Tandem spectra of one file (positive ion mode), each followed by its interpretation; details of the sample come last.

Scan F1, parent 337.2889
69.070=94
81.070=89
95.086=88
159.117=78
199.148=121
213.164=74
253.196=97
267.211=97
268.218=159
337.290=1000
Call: Tentative composition C25H37+. (p = 0.77). It comes off at 8.7 min.
Fragment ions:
m/z 337.290 C25H37+ precursor
m/z 268.218 C20H28+•
m/z 267.211 C20H27+ (loss of C5H10)
m/z 253.196 C19H25+ (loss of C6H12)
m/z 213.164 C16H21+
m/z 199.148 C15H19+
m/z 159.117 C12H15+
m/z 95.086 C7H11+
m/z 81.070 C6H9+
m/z 69.070 C5H9+

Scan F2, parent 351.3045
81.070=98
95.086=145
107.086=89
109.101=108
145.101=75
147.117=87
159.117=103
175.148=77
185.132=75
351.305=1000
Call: Tentative composition C26H39+. (p = 0.74). It comes off at 8.7 min.
Fragment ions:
m/z 351.305 C26H39+ precursor
m/z 185.132 C14H17+
m/z 175.148 C13H19+
m/z 159.117 C12H15+
m/z 147.117 C11H15+
m/z 145.101 C11H13+
m/z 109.101 C8H13+
m/z 107.086 C8H11+
m/z 95.086 C7H11+
m/z 81.070 C6H9+

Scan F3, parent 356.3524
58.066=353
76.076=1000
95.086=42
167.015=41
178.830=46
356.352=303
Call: Ion formula C22H46NO2+; adduct and structure open. (p = 0.99). It comes off at 8.7 min.
Fragment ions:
m/z 356.352 C22H46NO2+ precursor
m/z 95.086 C7H11+
m/z 76.076 C3H10NO+
m/z 58.066 C3H8N+
Ranked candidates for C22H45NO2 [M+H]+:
N-(2-hydroxypropyl)nonadecanamide, CCCCCCCCCCCCCCCCCCC(=O)NCC(C)O (0.13)
N-(3-hydroxypropyl)nonadecanamide, CCCCCCCCCCCCCCCCCCC(=O)NCCCO (0.07)
not listed (0.80)

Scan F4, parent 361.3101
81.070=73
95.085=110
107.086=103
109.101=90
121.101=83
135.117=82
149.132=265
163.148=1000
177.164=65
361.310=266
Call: Tentative composition C24H41O2+. (p = 0.77). It comes off at 8.8 min.
Fragment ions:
m/z 361.310 C24H41O2+ precursor
m/z 177.164 C13H21+
m/z 163.148 C12H19+
m/z 109.101 C8H13+
m/z 107.086 C8H11+
m/z 95.085 C7H11+
m/z 81.070 C6H9+

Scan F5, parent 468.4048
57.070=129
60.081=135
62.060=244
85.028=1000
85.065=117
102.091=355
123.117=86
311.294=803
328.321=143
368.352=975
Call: Ion formula C28H54NO4+; adduct and structure open. (p = 0.93). It comes off at 8.8 min.
Fragment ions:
m/z 368.352 C23H46NO2+
m/z 328.321 C20H42NO2+
m/z 311.294 C20H39O2+
m/z 102.091 C5H12NO+
m/z 85.065 C5H9O+
m/z 85.028 C4H5O2+
m/z 62.060 C2H8NO+
m/z 60.081 C3H10N+
m/z 57.070 C4H9+

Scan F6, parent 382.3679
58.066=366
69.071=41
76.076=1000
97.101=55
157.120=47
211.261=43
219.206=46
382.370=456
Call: Ion formula C24H48NO2+; adduct and structure open. (p = 0.99). It comes off at 8.9 min.
Fragment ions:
m/z 382.370 C24H48NO2+ precursor
m/z 97.101 C7H13+
m/z 76.076 C3H10NO+
m/z 69.071 C5H9+
m/z 58.066 C3H8N+

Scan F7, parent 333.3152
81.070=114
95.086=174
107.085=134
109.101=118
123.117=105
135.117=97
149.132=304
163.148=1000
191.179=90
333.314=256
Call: Ion formula C23H41O+; adduct and structure open. Likely class: Prenol lipids. (p = 0.99). It comes off at 9.0 min.
Fragment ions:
m/z 333.314 C23H41O+ precursor
m/z 191.179 C14H23+
m/z 163.148 C12H19+
m/z 109.101 C8H13+
m/z 107.085 C8H11+
m/z 95.086 C7H11+
m/z 81.070 C6H9+

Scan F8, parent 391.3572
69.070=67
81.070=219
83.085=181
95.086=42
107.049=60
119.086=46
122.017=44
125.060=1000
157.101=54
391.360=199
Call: Ion formula C26H47O2+; adduct and structure open. (p = 0.95). It comes off at 9.0 min.
Fragment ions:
m/z 391.360 C26H47O2+ precursor
m/z 157.101 C12H13+
m/z 125.060 C7H9O2+
m/z 119.086 C9H11+
m/z 107.049 C7H7O+
m/z 95.086 C7H11+
m/z 83.085 C6H11+
m/z 81.070 C6H9+
m/z 69.070 C5H9+

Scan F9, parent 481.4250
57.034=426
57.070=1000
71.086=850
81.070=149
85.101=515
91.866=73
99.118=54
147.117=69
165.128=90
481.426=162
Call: Tentative composition C30H57O4+. It comes off at 9.3 min.
Fragment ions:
m/z 481.426 C30H57O4+ precursor
m/z 165.128 C11H17O+
m/z 147.117 C11H15+
m/z 99.118 C7H15+
m/z 85.101 C6H13+
m/z 81.070 C6H9+
m/z 71.086 C5H11+
m/z 57.070 C4H9+
m/z 57.034 C3H5O+

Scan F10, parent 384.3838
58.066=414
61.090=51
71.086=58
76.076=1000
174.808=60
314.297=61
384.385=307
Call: Ion formula C24H50NO2+; adduct and structure open. (p = 0.99). It comes off at 9.4 min.
Fragment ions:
m/z 384.385 C24H50NO2+ precursor
m/z 76.076 C3H10NO+
m/z 71.086 C5H11+
m/z 58.066 C3H8N+
Ranked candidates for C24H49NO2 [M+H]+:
N-(2-hydroxypropyl)henicosanamide, CCCCCCCCCCCCCCCCCCCCC(=O)NCC(C)O (0.12)
N-(3-hydroxypropyl)henicosanamide, CCCCCCCCCCCCCCCCCCCCC(=O)NCCCO (0.07)
not listed (0.81)

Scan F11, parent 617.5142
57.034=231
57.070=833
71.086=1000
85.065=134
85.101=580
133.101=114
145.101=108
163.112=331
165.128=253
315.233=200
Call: Tentative composition C39H69O5+. (p = 0.58). It comes off at 9.8 min.
Fragment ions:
m/z 315.233 C21H31O2+
m/z 165.128 C11H17O+
m/z 163.112 C11H15O+
m/z 145.101 C11H13+
m/z 133.101 C10H13+
m/z 85.101 C6H13+
m/z 85.065 C5H9O+
m/z 71.086 C5H11+
m/z 57.070 C4H9+
m/z 57.034 C3H5O+

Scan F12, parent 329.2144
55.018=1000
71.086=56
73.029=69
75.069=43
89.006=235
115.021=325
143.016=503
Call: Precursor ion composition C18H33O3S+; no structure assigned. It comes off at 10.5 min.
Fragment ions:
m/z 143.016 C6H7O2S+
m/z 115.021 C5H7OS+
m/z 89.006 C3H5OS+
m/z 73.029 C3H5O2+
m/z 71.086 C5H11+
m/z 55.018 C3H3O+

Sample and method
Source given for the study: environmental samples
Instrument: Q Exactive
Study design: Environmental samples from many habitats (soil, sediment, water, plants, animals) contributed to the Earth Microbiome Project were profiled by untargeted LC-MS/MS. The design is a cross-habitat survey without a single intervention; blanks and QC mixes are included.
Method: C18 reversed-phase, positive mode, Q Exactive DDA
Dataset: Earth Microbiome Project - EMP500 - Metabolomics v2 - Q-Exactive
